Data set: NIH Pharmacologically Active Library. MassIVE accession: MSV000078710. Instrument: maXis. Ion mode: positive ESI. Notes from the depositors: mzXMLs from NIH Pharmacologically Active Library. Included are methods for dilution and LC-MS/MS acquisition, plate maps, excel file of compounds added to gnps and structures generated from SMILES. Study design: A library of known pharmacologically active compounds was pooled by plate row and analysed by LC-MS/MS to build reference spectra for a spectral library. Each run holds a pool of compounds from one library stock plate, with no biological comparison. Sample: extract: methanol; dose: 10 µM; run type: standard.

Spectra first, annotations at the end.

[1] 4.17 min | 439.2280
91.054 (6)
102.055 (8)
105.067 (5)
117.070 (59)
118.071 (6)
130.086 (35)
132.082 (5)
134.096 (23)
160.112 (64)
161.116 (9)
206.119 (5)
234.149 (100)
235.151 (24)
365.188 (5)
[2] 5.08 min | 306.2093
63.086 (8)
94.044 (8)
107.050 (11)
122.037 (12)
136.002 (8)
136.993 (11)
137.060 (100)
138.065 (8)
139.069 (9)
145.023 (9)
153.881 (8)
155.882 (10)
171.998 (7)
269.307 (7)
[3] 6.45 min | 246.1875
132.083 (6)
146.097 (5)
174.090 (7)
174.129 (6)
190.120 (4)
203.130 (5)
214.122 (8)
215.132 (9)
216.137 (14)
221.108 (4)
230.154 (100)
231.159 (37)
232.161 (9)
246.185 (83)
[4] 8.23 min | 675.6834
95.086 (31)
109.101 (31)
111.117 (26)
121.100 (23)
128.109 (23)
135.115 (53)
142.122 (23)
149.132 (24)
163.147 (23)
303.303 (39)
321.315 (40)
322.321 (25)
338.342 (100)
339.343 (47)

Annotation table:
1 (439.2280): [M+H]+ of C25H30N2O5: quinapril, CCOC(=O)C(CCc1ccccc1)NC(C)C(=O)N1Cc2ccccc2CC1C(=O)O, or an isomer much like it. Class: Carboxylic acids and derivatives. Confidence 0.92.
Peaks: m/z 91.054 C7H7+; m/z 102.055 C4H8NO2+; m/z 105.067 C3H9N2O2+; m/z 117.070 C9H9+; m/z 130.086 C6H12NO2+; m/z 134.096 C9H12N+; m/z 160.112 C11H14N+; m/z 206.119 C12H16NO2+; m/z 234.149 C14H20NO2+; m/z 365.188 C22H25N2O3+ (C3H6O2 lost)
Chance of each structure for C25H30N2O5 [M+H]+: quinapril, CCOC(=O)C(CCc1ccccc1)NC(C)C(=O)N1Cc2ccccc2CC1C(=O)O, p=34%; not listed, p=66%
2 (306.2093): The ion is C18H28NO3+. Class: Phenols. Confidence 0.94.
Peaks: m/z 107.050 C7H7O+ (C11H21NO2 lost); m/z 137.060 C8H9O2+ (C10H19NO lost)
3 (246.1875): Ion C16H24NO+, likely [M+H]+ of C16H23NO; structure open.
Peaks: m/z 146.097 C10H12N+ (C6H12O lost); m/z 174.090 C11H12NO+ (C5H12 lost); m/z 174.129 C12H16N+ (C4H8O lost); m/z 190.120 C12H16NO+ (C4H8 lost); m/z 216.137 C14H18NO+ (C2H6 lost); m/z 230.154 C15H20NO+ (CH4 lost); m/z 246.185 precursor
Chance of each structure for C16H23NO [M+H]+: 5,7-ditert-butyl-2-methyl-1,3-benzoxazole, Cc1nc2cc(C(C)(C)C)cc(C(C)(C)C)c2o1, p=33%; 6,8-ditert-butyl-2H-pyrano[2,3-c]pyridine, CC(C)(C)c1cc2c(c(C(C)(C)C)n1)OCC=C2, p=4%; not listed, p=63%
4 (675.6834): The ion is C44H87N2O2+. Class: Fatty Acyls. Confidence 0.99.
Peaks: m/z 95.086 C7H11+; m/z 109.101 C8H13+; m/z 111.117 C8H15+; m/z 121.100 C9H13+; m/z 135.115 C10H15+; m/z 142.122 C8H16NO+; m/z 149.132 C11H17+; m/z 163.147 C12H19+; m/z 321.315 C22H41O+; m/z 338.342 C22H44NO+
